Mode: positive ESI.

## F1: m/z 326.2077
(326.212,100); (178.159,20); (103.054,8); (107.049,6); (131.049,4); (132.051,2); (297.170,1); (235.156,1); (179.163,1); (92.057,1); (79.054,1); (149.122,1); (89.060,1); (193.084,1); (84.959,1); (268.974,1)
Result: The ion is C21H28NO2+. Class: Phenylpropanoic acids. Retention time: 17.1 min.
Annotated peaks: 326.212 = precursor; 178.159 = C12H20N+; 131.049 = C9H7O+; 107.049 = C7H7O+; 103.054 = C8H7+; 79.054 = C6H7+

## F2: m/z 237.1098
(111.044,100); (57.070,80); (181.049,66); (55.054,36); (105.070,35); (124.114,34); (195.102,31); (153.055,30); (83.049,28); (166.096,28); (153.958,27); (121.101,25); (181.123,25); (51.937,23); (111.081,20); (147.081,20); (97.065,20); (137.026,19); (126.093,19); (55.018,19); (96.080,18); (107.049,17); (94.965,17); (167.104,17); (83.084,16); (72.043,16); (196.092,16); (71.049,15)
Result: Likely formula C13H16O4 ([M+H]+, ion C13H17O4+). Retention time: 13.6 min.
Annotated peaks: 195.102 = C11H15O3+ (C2H2O lost); 181.123 = C11H17O2+ (C2O2 lost); 181.049 = C9H9O4+ (C4H8 lost); 153.055 = C8H9O3+ (C5H8O lost); 147.081 = C10H11O+ (C3H6O3 lost); 121.101 = C9H13+; 111.081 = C7H11O+; 111.044 = C6H7O2+; 107.049 = C7H7O+; 105.070 = C8H9+; 97.065 = C6H9O+; 83.049 = C5H7O+; 71.049 = C4H7O+; 57.070 = C4H9+; 55.054 = C4H7+; 55.018 = C3H3O+

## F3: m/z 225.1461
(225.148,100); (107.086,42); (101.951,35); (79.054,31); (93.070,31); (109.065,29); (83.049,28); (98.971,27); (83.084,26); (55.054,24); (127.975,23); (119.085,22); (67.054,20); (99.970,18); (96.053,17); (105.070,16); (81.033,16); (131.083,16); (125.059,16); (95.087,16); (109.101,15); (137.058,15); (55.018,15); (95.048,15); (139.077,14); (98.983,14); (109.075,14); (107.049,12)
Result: The ion is C13H21O3+. Retention time: 13.8 min.
Annotated peaks: 225.148 = precursor; 125.059 = C7H9O2+; 119.085 = C9H11+; 109.101 = C8H13+; 109.065 = C7H9O+; 107.086 = C8H11+; 107.049 = C7H7O+; 105.070 = C8H9+; 95.048 = C6H7O+; 93.070 = C7H9+; 83.049 = C5H7O+; 81.033 = C5H5O+; 79.054 = C6H7+; 67.054 = C5H7+; 55.054 = C4H7+; 55.018 = C3H3O+

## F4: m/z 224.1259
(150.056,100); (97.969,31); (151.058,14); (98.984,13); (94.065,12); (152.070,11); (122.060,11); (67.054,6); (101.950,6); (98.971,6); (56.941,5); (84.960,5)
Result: The ion is C12H18NO3+. Retention time: 12.4 min.
Annotated peaks: 152.070 = C8H10NO2+ (C4H8O lost); 150.056 = C8H8NO2+ (C4H10O lost); 122.060 = C7H8NO+; 94.065 = C6H8N+; 67.054 = C5H7+

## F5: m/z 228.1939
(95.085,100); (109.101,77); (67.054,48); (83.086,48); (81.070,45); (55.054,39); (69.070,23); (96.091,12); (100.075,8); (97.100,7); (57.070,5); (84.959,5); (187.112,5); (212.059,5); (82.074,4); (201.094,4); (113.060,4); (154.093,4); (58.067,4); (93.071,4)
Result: The ion is C13H26NO2+. Retention time: 19.0 min.
Annotated peaks: 113.060 = C6H9O2+; 109.101 = C8H13+; 100.075 = C5H10NO+; 95.085 = C7H11+; 83.086 = C6H11+; 81.070 = C6H9+; 69.070 = C5H9+; 67.054 = C5H7+; 57.070 = C4H9+; 55.054 = C4H7+

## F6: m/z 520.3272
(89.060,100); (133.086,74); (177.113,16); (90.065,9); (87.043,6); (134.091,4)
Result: Best structure, with high confidence: undecaethylene glycol, OCCOCCOCCOCCOCCOCCOCCOCCOCCOCCOCCO (C22H46O12, [M+NH4]+). Class: Organooxygen compounds. Retention time: 11.6 min.
Annotated peaks: 177.113 = C8H17O4+ (*CCOCCOCCOCCO); 133.086 = C6H13O3+ (*CCOCCOCCO); 89.060 = C4H9O2+ (*CCOCCO); 87.043 = C4H7O2+
Candidates for C22H46O12 [M+NH4]+, with the chance of each: undecaethylene glycol, OCCOCCOCCOCCOCCOCCOCCOCCOCCOCCOCCO (0.96); other (0.04)

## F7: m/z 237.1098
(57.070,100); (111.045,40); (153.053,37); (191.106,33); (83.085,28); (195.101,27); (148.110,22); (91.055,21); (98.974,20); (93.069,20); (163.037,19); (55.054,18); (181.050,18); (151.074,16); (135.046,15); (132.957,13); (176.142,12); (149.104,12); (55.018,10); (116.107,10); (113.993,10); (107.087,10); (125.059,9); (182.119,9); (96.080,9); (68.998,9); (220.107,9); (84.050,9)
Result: The ion is C13H17O4+. Retention time: 11.1 min.
Annotated peaks: 195.101 = C11H15O3+ (C2H2O lost); 191.106 = C12H15O2+ (CH2O2 lost); 181.050 = C9H9O4+ (C4H8 lost); 125.059 = C7H9O2+; 111.045 = C6H7O2+; 91.055 = C7H7+; 83.085 = C6H11+; 68.998 = C3HO2+; 57.070 = C4H9+; 55.054 = C4H7+; 55.018 = C3H3O+

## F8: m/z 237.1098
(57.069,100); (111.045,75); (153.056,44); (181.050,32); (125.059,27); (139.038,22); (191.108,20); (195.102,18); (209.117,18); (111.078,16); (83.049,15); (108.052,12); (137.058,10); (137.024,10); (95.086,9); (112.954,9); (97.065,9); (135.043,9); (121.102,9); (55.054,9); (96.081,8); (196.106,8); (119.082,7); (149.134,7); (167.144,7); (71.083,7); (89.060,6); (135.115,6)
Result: The ion is C13H17O4+. Retention time: 12.8 min.
Annotated peaks: 209.117 = C12H17O3+ (CO lost); 195.102 = C11H15O3+ (C2H2O lost); 181.050 = C9H9O4+ (C4H8 lost); 139.038 = C7H7O3+ (C6H10O lost); 125.059 = C7H9O2+; 121.102 = C9H13+; 111.045 = C6H7O2+; 97.065 = C6H9O+; 95.086 = C7H11+; 89.060 = C4H9O2+; 83.049 = C5H7O+; 57.069 = C4H9+; 55.054 = C4H7+

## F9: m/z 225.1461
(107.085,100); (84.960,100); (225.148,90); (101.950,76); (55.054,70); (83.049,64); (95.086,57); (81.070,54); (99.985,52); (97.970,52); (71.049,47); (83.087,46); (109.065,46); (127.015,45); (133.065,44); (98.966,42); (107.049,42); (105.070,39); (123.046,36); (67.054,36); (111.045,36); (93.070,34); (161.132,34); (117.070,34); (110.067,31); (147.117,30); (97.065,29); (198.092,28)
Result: The ion is C13H21O3+. Retention time: 13.8 min.
Annotated peaks: 225.148 = precursor; 161.132 = C12H17+ (CH2O2 + H2O lost); 147.117 = C11H15+ (C2H6O3 lost); 117.070 = C9H9+; 111.045 = C6H7O2+; 109.065 = C7H9O+; 107.085 = C8H11+; 107.049 = C7H7O+; 105.070 = C8H9+; 97.065 = C6H9O+; 95.086 = C7H11+; 93.070 = C7H9+; 83.049 = C5H7O+; 81.070 = C6H9+; 71.049 = C4H7O+; 67.054 = C5H7+; 55.054 = C4H7+

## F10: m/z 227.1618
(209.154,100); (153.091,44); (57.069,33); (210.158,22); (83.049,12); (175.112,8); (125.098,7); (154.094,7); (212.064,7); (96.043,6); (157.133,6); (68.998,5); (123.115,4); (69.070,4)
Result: Likely formula C13H22O3 ([M+H]+, ion C13H23O3+). Retention time: 17.5 min.
Annotated peaks: 209.154 = C13H21O2+ (H2O lost); 175.112 = C12H15O+ (CH8O2 lost); 153.091 = C9H13O2+ (C4H10O lost); 83.049 = C5H7O+; 69.070 = C5H9+; 68.998 = C3HO2+; 57.069 = C4H9+

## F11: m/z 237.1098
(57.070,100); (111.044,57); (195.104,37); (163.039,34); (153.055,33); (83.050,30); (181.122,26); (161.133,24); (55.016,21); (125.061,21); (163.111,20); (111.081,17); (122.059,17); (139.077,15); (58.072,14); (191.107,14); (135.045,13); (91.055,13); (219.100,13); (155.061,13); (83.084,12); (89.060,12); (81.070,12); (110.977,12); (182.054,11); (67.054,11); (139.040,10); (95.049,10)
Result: The ion is C13H17O4+. Retention time: 15.4 min.
Annotated peaks: 191.107 = C12H15O2+ (CH2O2 lost); 181.122 = C11H17O2+ (C2O2 lost); 163.111 = C11H15O+ (C2H2O3 lost); 163.039 = C9H7O3+ (C4H10O lost); 153.055 = C8H9O3+ (C5H8O lost); 135.045 = C8H7O2+; 111.081 = C7H11O+; 111.044 = C6H7O2+; 95.049 = C6H7O+; 91.055 = C7H7+; 89.060 = C4H9O2+; 83.050 = C5H7O+; 81.070 = C6H9+; 67.054 = C5H7+; 57.070 = C4H9+

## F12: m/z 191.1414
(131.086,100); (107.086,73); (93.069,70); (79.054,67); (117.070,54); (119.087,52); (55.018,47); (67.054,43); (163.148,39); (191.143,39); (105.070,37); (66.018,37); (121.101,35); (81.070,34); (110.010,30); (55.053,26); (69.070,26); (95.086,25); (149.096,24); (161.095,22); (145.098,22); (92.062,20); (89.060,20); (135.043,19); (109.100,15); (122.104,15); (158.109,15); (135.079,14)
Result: The ion is C13H19O+. Retention time: 17.8 min.
Annotated peaks: 191.143 = precursor; 163.148 = C12H19+ (CO lost); 158.109 = C12H14+•; 149.096 = C10H13O+ (C3H6 lost); 131.086 = C10H11+ (C3H8O lost); 121.101 = C9H13+ (C4H6O lost); 117.070 = C9H9+ (C4H10O lost); 107.086 = C8H11+ (C5H8O lost); 105.070 = C8H9+ (C5H10O lost); 95.086 = C7H11+ (C6H8O lost); 93.069 = C7H9+ (C6H10O lost); 92.062 = C7H8+•; 81.070 = C6H9+; 79.054 = C6H7+; 69.070 = C5H9+; 67.054 = C5H7+; 55.053 = C4H7+; 55.018 = C3H3O+

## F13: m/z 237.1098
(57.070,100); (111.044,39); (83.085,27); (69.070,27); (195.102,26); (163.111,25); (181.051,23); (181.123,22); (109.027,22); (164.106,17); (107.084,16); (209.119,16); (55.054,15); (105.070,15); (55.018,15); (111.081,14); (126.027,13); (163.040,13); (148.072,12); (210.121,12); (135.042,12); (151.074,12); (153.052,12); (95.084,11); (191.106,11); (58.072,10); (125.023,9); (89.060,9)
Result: The ion is C13H17O4+. Retention time: 15.3 min.
Annotated peaks: 191.106 = C12H15O2+ (CH2O2 lost); 181.123 = C11H17O2+ (C2O2 lost); 163.111 = C11H15O+ (C2H2O3 lost); 125.023 = C6H5O3+; 111.081 = C7H11O+; 111.044 = C6H7O2+; 105.070 = C8H9+; 89.060 = C4H9O2+; 83.085 = C6H11+; 69.070 = C5H9+; 57.070 = C4H9+; 55.054 = C4H7+; 55.018 = C3H3O+

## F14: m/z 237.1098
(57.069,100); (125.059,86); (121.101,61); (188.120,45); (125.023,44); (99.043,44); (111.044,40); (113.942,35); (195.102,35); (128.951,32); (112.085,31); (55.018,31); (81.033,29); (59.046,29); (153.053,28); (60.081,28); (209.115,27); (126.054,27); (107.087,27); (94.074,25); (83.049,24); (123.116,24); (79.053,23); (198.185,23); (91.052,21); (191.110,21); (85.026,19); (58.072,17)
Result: The ion is C13H17O4+. Retention time: 15.5 min.
Annotated peaks: 195.102 = C11H15O3+ (C2H2O lost); 125.059 = C7H9O2+; 125.023 = C6H5O3+; 123.116 = C9H15+; 121.101 = C9H13+; 111.044 = C6H7O2+; 99.043 = C5H7O2+; 83.049 = C5H7O+; 81.033 = C5H5O+; 79.053 = C6H7+; 57.069 = C4H9+; 55.018 = C3H3O+

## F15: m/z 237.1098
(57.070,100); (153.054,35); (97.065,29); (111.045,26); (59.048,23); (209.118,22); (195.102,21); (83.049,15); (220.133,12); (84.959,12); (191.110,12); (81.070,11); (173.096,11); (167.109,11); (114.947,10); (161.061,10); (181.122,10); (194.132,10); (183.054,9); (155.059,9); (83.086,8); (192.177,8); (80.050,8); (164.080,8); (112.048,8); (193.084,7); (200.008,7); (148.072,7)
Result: The ion is C13H17O4+. Retention time: 14.2 min.
Annotated peaks: 209.118 = C12H17O3+ (CO lost); 195.102 = C11H15O3+ (C2H2O lost); 181.122 = C11H17O2+ (C2O2 lost); 173.096 = C12H13O+ (CH2O2 + H2O lost); 161.061 = C10H9O2+ (C3H8O2 lost); 153.054 = C8H9O3+ (C5H8O lost); 111.045 = C6H7O2+; 97.065 = C6H9O+; 83.086 = C6H11+; 83.049 = C5H7O+; 81.070 = C6H9+; 59.048 = C3H7O+; 57.070 = C4H9+

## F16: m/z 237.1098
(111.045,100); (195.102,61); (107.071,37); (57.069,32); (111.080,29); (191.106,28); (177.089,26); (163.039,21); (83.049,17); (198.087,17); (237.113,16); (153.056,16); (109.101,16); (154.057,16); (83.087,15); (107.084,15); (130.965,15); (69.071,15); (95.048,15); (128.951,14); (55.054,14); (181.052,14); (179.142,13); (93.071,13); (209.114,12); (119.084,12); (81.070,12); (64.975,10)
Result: The ion is C13H17O4+. Retention time: 16.6 min.
Annotated peaks: 237.113 = precursor; 195.102 = C11H15O3+ (C2H2O lost); 163.039 = C9H7O3+ (C4H10O lost); 111.080 = C7H11O+; 111.045 = C6H7O2+; 109.101 = C8H13+; 107.071 = C4H11O3+; 83.049 = C5H7O+; 81.070 = C6H9+; 69.071 = C5H9+; 57.069 = C4H9+; 55.054 = C4H7+
Candidates, with the chance of each: CC(=O)OC1=C(CC2CCCC2=O)C(=O)CC1 as [M+H]+ (0.14); CC1(C)CC(=O)C2=C(C1)OC1(C)OC(=O)CC21 as [M+H]+ (0.08); 3-(4-hexyl-2,5-dioxofuran-3-yl)propanoic acid, CCCCCCC1=C(CCC(=O)O)C(=O)OC1=O as [M+H-H2O]+ (0.03); other (0.75)

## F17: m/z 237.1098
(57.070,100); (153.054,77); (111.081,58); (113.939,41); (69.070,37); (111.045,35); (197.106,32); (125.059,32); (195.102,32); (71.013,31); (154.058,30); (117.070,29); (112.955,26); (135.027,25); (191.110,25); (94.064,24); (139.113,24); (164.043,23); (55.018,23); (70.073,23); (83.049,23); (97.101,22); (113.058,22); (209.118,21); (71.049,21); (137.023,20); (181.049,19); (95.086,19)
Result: The ion is C13H17O4+. Retention time: 15.0 min.
Annotated peaks: 195.102 = C11H15O3+ (C2H2O lost); 181.049 = C9H9O4+ (C4H8 lost); 153.054 = C8H9O3+ (C5H8O lost); 137.023 = C7H5O3+; 125.059 = C7H9O2+; 117.070 = C9H9+; 111.081 = C7H11O+; 111.045 = C6H7O2+; 97.101 = C7H13+; 95.086 = C7H11+; 83.049 = C5H7O+; 71.049 = C4H7O+; 71.013 = C3H3O2+; 69.070 = C5H9+; 57.070 = C4H9+; 55.018 = C3H3O+

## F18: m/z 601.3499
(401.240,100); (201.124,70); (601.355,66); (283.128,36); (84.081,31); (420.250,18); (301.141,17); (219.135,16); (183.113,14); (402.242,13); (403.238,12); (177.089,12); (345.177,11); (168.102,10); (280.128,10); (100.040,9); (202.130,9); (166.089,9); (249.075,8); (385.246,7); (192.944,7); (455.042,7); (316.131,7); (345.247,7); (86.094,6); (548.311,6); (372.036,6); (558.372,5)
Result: Formula C27H48N6O9, ion [M+H]+. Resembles deferrioxamine E (O=C1CCC(=O)N(O)CCCCCNC(=O)CCC(=O)N(O)CCCCCNC(=O)CCC(=O)N(O)CCCCCN1) but not peak for peak; possibly an isomer. (Phenylpropanoids and polyketides / Macrolactams). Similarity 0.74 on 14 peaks. Retention time: 11.9 min.
Annotated peaks: 601.355 = precursor; 401.240 = C18H33N4O6+; 301.141 = C14H17N6O2+; 283.128 = C11H17N5O4+•; 219.135 = C10H15N6+; 201.124 = C9H17N2O3+; 183.113 = C9H15N2O2+; 168.102 = C9H14NO2+; 100.040 = C4H6NO2+; 84.081 = C5H10N+

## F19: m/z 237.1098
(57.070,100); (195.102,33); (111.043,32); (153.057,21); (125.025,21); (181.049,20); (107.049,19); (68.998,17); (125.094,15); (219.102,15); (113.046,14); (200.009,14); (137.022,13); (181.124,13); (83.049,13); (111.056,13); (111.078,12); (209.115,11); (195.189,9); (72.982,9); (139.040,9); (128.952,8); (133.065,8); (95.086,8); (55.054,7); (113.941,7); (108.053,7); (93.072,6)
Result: The ion is C13H17O4+. Retention time: 14.9 min.
Annotated peaks: 219.102 = C13H15O3+ (H2O lost); 195.102 = C11H15O3+ (C2H2O lost); 181.049 = C9H9O4+ (C4H8 lost); 133.065 = C9H9O+; 111.043 = C6H7O2+; 107.049 = C7H7O+; 95.086 = C7H11+; 83.049 = C5H7O+; 68.998 = C3HO2+; 57.070 = C4H9+; 55.054 = C4H7+

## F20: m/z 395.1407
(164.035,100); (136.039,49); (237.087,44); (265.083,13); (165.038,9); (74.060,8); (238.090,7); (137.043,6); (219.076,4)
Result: Likely formula C18H22N2O8 ([M+H]+, ion C18H23N2O8+). Class: Benzene and substituted derivatives. Retention time: 16.3 min.
Annotated peaks: 237.087 = C11H13N2O4+; 219.076 = C11H11N2O3+; 164.035 = C8H6NO3+; 136.039 = C7H6NO2+; 74.060 = C3H8NO+
Candidates for C18H22N2O8 [M+H]+, with the chance of each: CC1OC(=O)C(C)C(O)C(C)OC(=O)C1NC(=O)c1cccc(NC=O)c1O (0.48); CCC1C(=O)OC(C)C(NC(=O)c2cccc(NC=O)c2O)C(=O)OCC1O (in silico) (0.04); other (0.48)

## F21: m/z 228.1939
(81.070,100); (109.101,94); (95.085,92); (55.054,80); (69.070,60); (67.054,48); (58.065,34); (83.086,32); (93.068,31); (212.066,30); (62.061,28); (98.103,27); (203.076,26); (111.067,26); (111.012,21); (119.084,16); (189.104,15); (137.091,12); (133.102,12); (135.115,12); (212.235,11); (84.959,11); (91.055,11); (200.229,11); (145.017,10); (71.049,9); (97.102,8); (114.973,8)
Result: The ion is C13H26NO2+. Retention time: 19.1 min.
Annotated peaks: 133.102 = C10H13+ (C3H13NO2 lost); 109.101 = C8H13+; 97.102 = C7H13+; 95.085 = C7H11+; 91.055 = C7H7+; 83.086 = C6H11+; 81.070 = C6H9+; 71.049 = C4H7O+; 69.070 = C5H9+; 67.054 = C5H7+; 62.061 = C2H8NO+; 58.065 = C3H8N+; 55.054 = C4H7+
Candidates for C13H25NO2 [M+H]+, with the chance of each: 13-aminotridec-8-enoic acid, NCCCCC=CCCCCCCC(=O)O (0.35); other (0.65)

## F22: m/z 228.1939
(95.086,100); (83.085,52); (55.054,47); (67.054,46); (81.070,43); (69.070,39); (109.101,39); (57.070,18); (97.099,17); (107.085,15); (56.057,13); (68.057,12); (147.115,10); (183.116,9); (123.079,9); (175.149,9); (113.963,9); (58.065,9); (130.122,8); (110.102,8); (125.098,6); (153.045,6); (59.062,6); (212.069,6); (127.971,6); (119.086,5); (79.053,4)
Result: The ion is C13H26NO2+. Retention time: 19.1 min.
Annotated peaks: 175.149 = C13H19+ (2 H2O + NH3 lost); 119.086 = C9H11+; 109.101 = C8H13+; 107.085 = C8H11+; 95.086 = C7H11+; 83.085 = C6H11+; 81.070 = C6H9+; 79.053 = C6H7+; 69.070 = C5H9+; 67.054 = C5H7+; 58.065 = C3H8N+; 57.070 = C4H9+; 55.054 = C4H7+

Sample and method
Species: Streptomyces sp.
Sample metadata: strain: CBMAI 2043; material: culture broth; medium: GYM
Project: Endophytic Streptomyces sp. CBMAI 2043
